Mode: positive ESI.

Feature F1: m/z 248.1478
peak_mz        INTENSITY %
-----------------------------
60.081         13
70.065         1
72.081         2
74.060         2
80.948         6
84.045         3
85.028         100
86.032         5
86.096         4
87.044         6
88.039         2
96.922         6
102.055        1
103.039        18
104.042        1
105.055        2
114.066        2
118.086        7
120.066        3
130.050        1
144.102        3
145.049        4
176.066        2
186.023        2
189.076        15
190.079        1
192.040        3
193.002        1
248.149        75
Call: C11H21NO5, [M+H]+: CAR 4:0;O or an isomer (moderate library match). Belongs to acylcarnitine. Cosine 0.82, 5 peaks. Retention 27 s.
Annotated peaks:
  248.149 = precursor
  189.076 = C8H13O5+ (loss of C3H9N)
  144.102 = C7H14NO2+
  103.039 = C4H7O3+
  85.028 = C4H5O2+
  60.081 = C3H10N+

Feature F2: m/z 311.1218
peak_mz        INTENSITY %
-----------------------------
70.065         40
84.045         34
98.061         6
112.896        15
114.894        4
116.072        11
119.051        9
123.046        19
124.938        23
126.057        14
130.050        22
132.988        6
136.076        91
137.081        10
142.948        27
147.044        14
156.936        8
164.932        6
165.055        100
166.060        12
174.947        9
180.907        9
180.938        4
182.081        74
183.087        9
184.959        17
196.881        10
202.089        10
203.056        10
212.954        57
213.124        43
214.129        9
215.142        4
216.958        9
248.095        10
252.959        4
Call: C14H18N2O6, seen as [M+H]+; assigned to Glutamyltyrosine, NC(CCC(=O)NC(Cc1ccc(O)cc1)C(=O)O)C(=O)O. Class: Carboxylic acids and derivatives. Confidence 0.92. Retention 40 s.
Annotated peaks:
  213.124 = C10H17N2O3+ (loss of C4H2O3)
  203.056 = C8H11O6+
  182.081 = C9H12NO3+ from *NC(Cc1ccc(O)cc1)C(=O)O
  165.055 = C9H9O3+ from *C(Cc1ccc(O)cc1)C(=O)O
  147.044 = C9H7O2+
  136.076 = C8H10NO+ tyrosine immonium
  132.988 = C2HN2O5+
  130.050 = C5H8NO3+ from *C(=O)CCC(N)C(=O)O
  116.072 = C5H10NO2+
  98.061 = C5H8NO+
  84.045 = C4H6NO+
  70.065 = C4H8N+
Chance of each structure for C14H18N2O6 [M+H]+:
  Glutamyltyrosine, NC(CCC(=O)NC(Cc1ccc(O)cc1)C(=O)O)C(=O)O 92%
  none of these 8%

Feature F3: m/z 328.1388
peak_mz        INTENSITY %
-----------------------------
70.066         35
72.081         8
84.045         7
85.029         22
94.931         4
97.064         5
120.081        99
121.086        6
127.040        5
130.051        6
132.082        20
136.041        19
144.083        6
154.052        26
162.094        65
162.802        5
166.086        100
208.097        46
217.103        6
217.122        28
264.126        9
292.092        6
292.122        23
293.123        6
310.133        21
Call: Likely formula C15H21NO7 ([M+H]+, ion C15H22NO7+). Confidence 0.95. Retention 54 s.
Annotated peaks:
  217.122 = C14H17O2+
  208.097 = C11H14NO3+
  166.086 = C9H12NO2+
  130.051 = C5H8NO3+
  127.040 = C6H7O3+
  120.081 = C8H10N+
  97.064 = C6H9O+
  85.029 = C4H5O2+
  84.045 = C4H6NO+
  72.081 = C4H10N+
  70.066 = C4H8N+
Chance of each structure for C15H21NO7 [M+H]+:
  O=C(O)C(Cc1ccccc1)NC1OC(CO)C(O)C(O)C1O (in silico) 18%
  O=CC(NC(Cc1ccccc1)C(=O)O)C(O)C(O)C(O)CO 7%
  none of these 75%

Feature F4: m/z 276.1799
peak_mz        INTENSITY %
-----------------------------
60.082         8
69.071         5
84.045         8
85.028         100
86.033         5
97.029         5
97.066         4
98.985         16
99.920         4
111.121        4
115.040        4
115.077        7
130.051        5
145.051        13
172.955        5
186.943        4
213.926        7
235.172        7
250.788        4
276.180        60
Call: CAR 6:0;O, C13H25NO5, [M+H]+; acylcarnitine by its class-specific fragments. Only the carbons, unsaturation and extra oxygens of the chain are known. Retention 59 s.
Annotated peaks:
  276.180 = precursor
  130.051 = C5H8NO3+
  97.066 = C6H9O+
  97.029 = C5H5O2+
  85.028 = C4H5O2+
  84.045 = C4H6NO+
  69.071 = C5H9+
  60.082 = C3H10N+

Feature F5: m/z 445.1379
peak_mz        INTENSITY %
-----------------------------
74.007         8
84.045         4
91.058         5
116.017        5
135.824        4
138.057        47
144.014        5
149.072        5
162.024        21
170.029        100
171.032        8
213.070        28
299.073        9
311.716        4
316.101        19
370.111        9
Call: Likely formula C17H24N4O8S ([M+H]+, ion C17H25N4O8S+). Class: Carboxylic acids and derivatives. Confidence 0.95. Retention 81 s.
Annotated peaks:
  170.029 = C3H8NO7+
  162.024 = C8H6N2S+•
  149.072 = C8H9N2O+
  144.014 = CH6NO7+
  116.017 = C4H6NOS+
  91.058 = C4H11S+
  74.007 = C2H4NS+
Chance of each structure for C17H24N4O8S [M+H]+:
  NC(CCC(=O)NC(CSCCCN1C(=O)C=CC1=O)C(=O)NCC(=O)O)C(=O)O (in silico) 15%
  CC1=CC(=O)N(CCSCC(NC(=O)CCC(N)C(=O)O)C(=O)NCC(=O)O)C1=O (in silico) 3%
  none of these 82%

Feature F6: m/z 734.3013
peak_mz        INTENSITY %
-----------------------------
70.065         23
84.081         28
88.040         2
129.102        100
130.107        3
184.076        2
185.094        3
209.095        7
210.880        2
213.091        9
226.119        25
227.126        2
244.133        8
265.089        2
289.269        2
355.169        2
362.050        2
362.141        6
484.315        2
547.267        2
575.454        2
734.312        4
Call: Ion formula C29H48N7O13S+; adduct and structure open. Class: Polypeptides. Confidence 0.95. Retention 88 s.
Annotated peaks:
  734.312 = precursor
  226.119 = C10H16N3O3+
  129.102 = C6H13N2O+
  84.081 = C5H10N+
  70.065 = C4H8N+

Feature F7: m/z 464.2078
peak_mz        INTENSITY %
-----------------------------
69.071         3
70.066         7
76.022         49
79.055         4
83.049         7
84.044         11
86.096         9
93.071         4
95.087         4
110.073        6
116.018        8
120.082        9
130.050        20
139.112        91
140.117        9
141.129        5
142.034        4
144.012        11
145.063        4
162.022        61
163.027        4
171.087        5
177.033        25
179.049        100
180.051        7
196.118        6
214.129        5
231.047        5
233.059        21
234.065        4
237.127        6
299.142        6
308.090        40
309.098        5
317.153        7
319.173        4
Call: Likely formula C19H33N3O8S ([M+H]+, ion C19H34N3O8S+). Class: Carboxylic acids and derivatives. Confidence 0.97. Retention 116 s.
Annotated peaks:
  317.153 = C14H25N2O4S+
  308.090 = C10H18N3O6S+
  299.142 = C14H23N2O3S+
  231.047 = C13H11O2S+
  196.118 = C7H18NO5+
  162.022 = C5H8NO3S+
  144.012 = C5H6NO2S+
  139.112 = C9H15O+
  130.050 = C5H8NO3+
  93.071 = C7H9+
  86.096 = C5H12N+
  84.044 = C4H6NO+
  83.049 = C5H7O+
  76.022 = C2H6NS+
  70.066 = C4H8N+
Chance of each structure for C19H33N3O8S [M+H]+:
  GSHNA, CCCCCC1OC(O)CC1SCC(NC(=O)CCC(N)C(=O)O)C(=O)NCC(=O)O 43%
  4-hydroxynonenal glutathione, CCCCCC(O)C(CC=O)SCC(NC(=O)CCC(N)C(=O)O)C(=O)NCC(=O)O 22%
  CCCCCC(O)CC=C(O)NC(CCC(=O)NC(CS)C(=O)NCC(=O)O)C(=O)O 3%
  none of these 32%

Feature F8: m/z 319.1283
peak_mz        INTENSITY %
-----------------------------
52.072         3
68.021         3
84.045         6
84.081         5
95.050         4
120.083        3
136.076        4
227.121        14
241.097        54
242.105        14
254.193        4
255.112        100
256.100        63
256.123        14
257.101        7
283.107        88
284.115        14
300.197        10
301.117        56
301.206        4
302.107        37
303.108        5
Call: Ion formula C16H19N2O5+; adduct and structure open. Confidence 1.00. Retention 126 s.
Annotated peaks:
  301.117 = C16H17N2O4+ (loss of H2O)
  284.115 = C16H16N2O3+•
  283.107 = C16H15N2O3+ (loss of 2 H2O)
  255.112 = C15H15N2O2+ (loss of CH2O2 + H2O)
  242.105 = C14H14N2O2+•
  241.097 = C14H13N2O2+ (loss of C2H6O3)
  84.081 = C5H10N+
  84.045 = C4H6NO+
Chance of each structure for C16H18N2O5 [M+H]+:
  C=CC1=C(C)C(=O)NC1(O)C=C1NC(=O)C(CCC(=O)O)=C1C 8%
  C=CC1=C(C)C(O)(C=C2NC(=O)C(CCC(=O)O)=C2C)NC1=O 6%
  none of these 86%

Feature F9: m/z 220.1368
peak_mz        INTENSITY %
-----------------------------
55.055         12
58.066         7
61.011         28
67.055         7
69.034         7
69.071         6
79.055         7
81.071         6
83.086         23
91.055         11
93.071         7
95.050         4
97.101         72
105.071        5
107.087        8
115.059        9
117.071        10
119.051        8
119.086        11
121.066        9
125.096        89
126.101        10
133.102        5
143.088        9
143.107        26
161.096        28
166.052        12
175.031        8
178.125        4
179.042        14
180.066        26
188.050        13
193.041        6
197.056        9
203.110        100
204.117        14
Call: Ion formula C10H22NO2S+; adduct and structure open. Confidence 0.96. Retention 127 s.
Annotated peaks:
  203.110 = C10H19O2S+ (loss of NH3)
  143.107 = C8H15O2+ (loss of C2H7NS)
  133.102 = C10H13+ (loss of H9NO2S)
  125.096 = C8H13O+ (loss of C2H9NOS)
  119.086 = C9H11+
  107.087 = C8H11+
  105.071 = C8H9+
  97.101 = C7H13+
  93.071 = C7H9+
  91.055 = C7H7+
  83.086 = C6H11+
  81.071 = C6H9+
  79.055 = C6H7+
  69.071 = C5H9+
  69.034 = C4H5O+
  67.055 = C5H7+
  61.011 = C2H5S+
  58.066 = C3H8N+
  55.055 = C4H7+

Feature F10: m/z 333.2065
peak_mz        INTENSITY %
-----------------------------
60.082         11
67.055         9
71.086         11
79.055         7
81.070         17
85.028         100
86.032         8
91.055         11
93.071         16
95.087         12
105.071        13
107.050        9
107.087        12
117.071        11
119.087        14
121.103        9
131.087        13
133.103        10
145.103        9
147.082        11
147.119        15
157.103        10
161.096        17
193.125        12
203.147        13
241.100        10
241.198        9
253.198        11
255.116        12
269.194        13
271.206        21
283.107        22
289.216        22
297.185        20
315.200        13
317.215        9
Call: Ion formula C20H29O4+; adduct and structure open. Confidence 0.99. Retention 140 s.
Annotated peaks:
  297.185 = C20H25O2+ (loss of 2 H2O)
  289.216 = C19H29O2+ (loss of CO2)
  271.206 = C19H27O+ (loss of CH2O3)
  161.096 = C11H13O+
  117.071 = C9H9+
  107.050 = C7H7O+
  95.087 = C7H11+
  93.071 = C7H9+
  91.055 = C7H7+
  85.028 = C4H5O2+
  81.070 = C6H9+
  79.055 = C6H7+
  71.086 = C5H11+
  67.055 = C5H7+

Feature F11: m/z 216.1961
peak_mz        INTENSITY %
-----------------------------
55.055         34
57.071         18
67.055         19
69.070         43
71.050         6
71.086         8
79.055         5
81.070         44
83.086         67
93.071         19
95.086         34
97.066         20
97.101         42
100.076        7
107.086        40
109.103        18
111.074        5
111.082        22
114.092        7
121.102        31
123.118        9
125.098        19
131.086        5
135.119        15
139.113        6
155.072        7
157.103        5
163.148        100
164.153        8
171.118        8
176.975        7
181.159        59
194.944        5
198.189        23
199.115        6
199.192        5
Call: Ion formula C12H26NO2+; adduct and structure open. Confidence 1.00. Retention 147 s.
Annotated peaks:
  181.159 = C12H21O+ (loss of H2O + NH3)
  163.148 = C12H19+ (loss of 2 H2O + NH3)
  139.113 = C9H15O+ (loss of C3H11NO)
  123.118 = C9H15+ (loss of C3H11NO2)
  121.102 = C9H13+ (loss of C3H13NO2)
  114.092 = C6H12NO+
  107.086 = C8H11+
  100.076 = C5H10NO+
  97.101 = C7H13+
  97.066 = C6H9O+
  95.086 = C7H11+
  93.071 = C7H9+
  83.086 = C6H11+
  81.070 = C6H9+
  79.055 = C6H7+
  71.086 = C5H11+
  71.050 = C4H7O+
  69.070 = C5H9+
  67.055 = C5H7+
  57.071 = C4H9+
  55.055 = C4H7+

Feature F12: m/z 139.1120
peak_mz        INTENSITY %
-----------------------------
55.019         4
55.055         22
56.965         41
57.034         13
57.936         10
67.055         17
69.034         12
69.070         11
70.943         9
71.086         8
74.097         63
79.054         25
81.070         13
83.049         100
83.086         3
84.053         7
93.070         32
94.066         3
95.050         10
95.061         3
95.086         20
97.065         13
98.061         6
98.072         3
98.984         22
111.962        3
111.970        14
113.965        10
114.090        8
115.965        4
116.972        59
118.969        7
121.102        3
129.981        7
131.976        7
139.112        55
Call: Ion formula C9H15O+; adduct and structure open. Confidence 1.00. Retention 154 s.
Annotated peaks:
  139.112 = precursor
  97.065 = C6H9O+ (loss of C3H6)
  95.086 = C7H11+ (loss of C2H4O)
  95.050 = C6H7O+ (loss of C3H8)
  93.070 = C7H9+ (loss of C2H6O)
  83.049 = C5H7O+ (loss of C4H8)
  81.070 = C6H9+ (loss of C3H6O)
  79.054 = C6H7+ (loss of C3H8O)
  71.086 = C5H11+ (loss of C4H4O)
  69.070 = C5H9+ (loss of C4H6O)
  69.034 = C4H5O+ (loss of C5H10)
  67.055 = C5H7+ (loss of C4H8O)
  57.034 = C3H5O+ (loss of C6H10)
  55.055 = C4H7+ (loss of C5H8O)
Chance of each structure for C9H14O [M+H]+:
  2,4-Nonadienal, CCCCC=CC=CC=O 46%
  7-methylocta-2,4-dienal, CC(C)CC=CC=CC=O 3%
  none of these 51%

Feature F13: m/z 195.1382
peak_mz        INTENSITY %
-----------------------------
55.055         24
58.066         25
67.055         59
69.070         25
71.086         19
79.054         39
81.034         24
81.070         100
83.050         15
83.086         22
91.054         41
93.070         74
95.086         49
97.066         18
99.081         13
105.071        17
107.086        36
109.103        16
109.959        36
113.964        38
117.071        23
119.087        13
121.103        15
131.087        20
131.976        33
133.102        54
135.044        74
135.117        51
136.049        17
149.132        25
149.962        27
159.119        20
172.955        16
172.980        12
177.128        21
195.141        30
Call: Ion formula C12H19O2+; adduct and structure open. Confidence 1.00. Retention 155 s.
Annotated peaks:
  177.128 = C12H17O+ (loss of H2O)
  149.132 = C11H17+ (loss of CH2O2)
  135.117 = C10H15+ (loss of C2H4O2)
  133.102 = C10H13+ (loss of C2H6O2)
  107.086 = C8H11+ (loss of C4H8O2)
  105.071 = C8H9+ (loss of C4H10O2)
  99.081 = C6H11O+ (loss of C6H8O)
  97.066 = C6H9O+ (loss of C6H10O)
  95.086 = C7H11+
  93.070 = C7H9+
  91.054 = C7H7+
  83.086 = C6H11+
  83.050 = C5H7O+
  81.070 = C6H9+
  81.034 = C5H5O+
  79.054 = C6H7+
  71.086 = C5H11+
  69.070 = C5H9+
  67.055 = C5H7+
  55.055 = C4H7+

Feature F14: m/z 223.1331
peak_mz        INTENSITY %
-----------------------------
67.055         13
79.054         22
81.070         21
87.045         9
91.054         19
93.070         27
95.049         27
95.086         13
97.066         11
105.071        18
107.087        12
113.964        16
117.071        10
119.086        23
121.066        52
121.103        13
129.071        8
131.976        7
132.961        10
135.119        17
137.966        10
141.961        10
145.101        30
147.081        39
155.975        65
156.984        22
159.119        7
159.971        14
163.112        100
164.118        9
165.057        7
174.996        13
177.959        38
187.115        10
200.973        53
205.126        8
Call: Ion formula C13H19O3+; adduct and structure open. Confidence 0.98. Retention 157 s.
Annotated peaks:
  163.112 = C11H15O+ (loss of C2H4O2)
  147.081 = C10H11O+ (loss of C3H8O2)
  145.101 = C11H13+ (loss of C2H6O3)
  119.086 = C9H11+
  107.087 = C8H11+
  97.066 = C6H9O+
  95.086 = C7H11+
  95.049 = C6H7O+
  93.070 = C7H9+
  91.054 = C7H7+
  87.045 = C4H7O2+
  81.070 = C6H9+
  79.054 = C6H7+
  67.055 = C5H7+
Chance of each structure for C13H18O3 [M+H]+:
  COC(=O)C12CCCCC1=CC(=O)CC2C 21%
  CC(=O)OC1CCCC2=CC(=O)CCC21C 9%
  (3-oxospiro[5.5]undec-4-en-2-yl) acetate, CC(=O)OC1CC2(C=CC1=O)CCCCC2 8%
  none of these 62%

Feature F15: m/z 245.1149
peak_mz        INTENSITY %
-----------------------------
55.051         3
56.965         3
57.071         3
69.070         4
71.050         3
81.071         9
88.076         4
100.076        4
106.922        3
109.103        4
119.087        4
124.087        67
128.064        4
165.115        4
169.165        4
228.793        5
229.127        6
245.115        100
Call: Ion formula C13H18NaO3+; adduct and structure open. Another ion of the same compound would help confirm this. Confidence 0.96. Retention 158 s.
Annotated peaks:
  245.115 = precursor
  81.071 = C6H9+
  71.050 = C4H7O+
  69.070 = C5H9+
  57.071 = C4H9+

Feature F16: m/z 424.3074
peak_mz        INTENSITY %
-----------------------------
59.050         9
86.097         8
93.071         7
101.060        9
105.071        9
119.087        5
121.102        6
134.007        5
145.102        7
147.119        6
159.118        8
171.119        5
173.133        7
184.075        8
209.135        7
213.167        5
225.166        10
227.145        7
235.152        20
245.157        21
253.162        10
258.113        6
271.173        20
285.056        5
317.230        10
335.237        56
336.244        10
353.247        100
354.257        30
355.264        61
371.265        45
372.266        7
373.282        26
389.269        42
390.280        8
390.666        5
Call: Ion formula C24H42NO5+; adduct and structure open. Class: Steroids and steroid derivatives. Confidence 1.00. Retention 161 s.
Annotated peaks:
  389.269 = C24H37O4+ (loss of H2O + NH3)
  354.257 = C24H34O2+•
  353.247 = C24H33O2+ (loss of H9NO3)
  335.237 = C24H31O+ (loss of H11NO4)
  225.166 = C17H21+
  184.075 = C12H10NO+
  173.133 = C13H17+
  159.118 = C12H15+
  145.102 = C11H13+
  121.102 = C9H13+
  105.071 = C8H9+
  101.060 = C5H9O2+
  93.071 = C7H9+
  59.050 = C3H7O+

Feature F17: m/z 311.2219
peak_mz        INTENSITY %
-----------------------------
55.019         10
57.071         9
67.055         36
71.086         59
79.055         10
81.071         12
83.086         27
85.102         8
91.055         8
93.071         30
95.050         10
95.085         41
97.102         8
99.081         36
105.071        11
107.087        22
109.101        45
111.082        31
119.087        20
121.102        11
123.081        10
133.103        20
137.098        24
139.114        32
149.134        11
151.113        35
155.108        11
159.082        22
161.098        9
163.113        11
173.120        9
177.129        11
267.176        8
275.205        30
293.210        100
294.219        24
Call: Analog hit: FA 18:3;O | [M+H]+ | delta +15.9949 | +O. So [M+H]+ of C18H30O4. The formula is firmer than the structure. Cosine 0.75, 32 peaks. Retention 164 s.
Annotated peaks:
  293.210 = C18H29O3+ (loss of H2O)
  163.113 = C11H15O+
  123.081 = C8H11O+
  121.102 = C9H13+
  119.087 = C9H11+
  111.082 = C7H11O+
  109.101 = C8H13+
  107.087 = C8H11+
  105.071 = C8H9+
  99.081 = C6H11O+
  97.102 = C7H13+
  95.085 = C7H11+
  95.050 = C6H7O+
  93.071 = C7H9+
  91.055 = C7H7+
  85.102 = C6H13+
  83.086 = C6H11+
  81.071 = C6H9+
  79.055 = C6H7+
  71.086 = C5H11+
  67.055 = C5H7+
  57.071 = C4H9+

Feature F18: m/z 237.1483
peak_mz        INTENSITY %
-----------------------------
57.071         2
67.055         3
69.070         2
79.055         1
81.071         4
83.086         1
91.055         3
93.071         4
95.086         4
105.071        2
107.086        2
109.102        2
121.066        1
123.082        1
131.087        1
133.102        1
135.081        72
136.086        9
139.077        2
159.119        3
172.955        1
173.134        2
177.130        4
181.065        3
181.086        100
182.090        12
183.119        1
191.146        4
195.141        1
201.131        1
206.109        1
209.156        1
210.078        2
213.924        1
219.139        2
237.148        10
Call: Ion formula C14H21O3+; adduct and structure open. Confidence 1.00. Retention 165 s.
Annotated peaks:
  237.148 = precursor
  181.086 = C10H13O3+ (loss of C4H8)
  135.081 = C9H11O+
  95.086 = C7H11+
  81.071 = C6H9+

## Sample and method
Organism: Mus musculus
Acquired on: Q-Exactive
Preparation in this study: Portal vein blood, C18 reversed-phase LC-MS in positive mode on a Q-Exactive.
Medium: high-fat diet
Latitude and longitude as deposited: 32.84 N, 117.26 W
Material: portal vein blood
Time: 6 weeks
Treatment: air (control)
Method: C18 reversed-phase, positive mode, Q-Exactive
Genotype: LDLR knockout
Title: Mouse Blood Metabolites
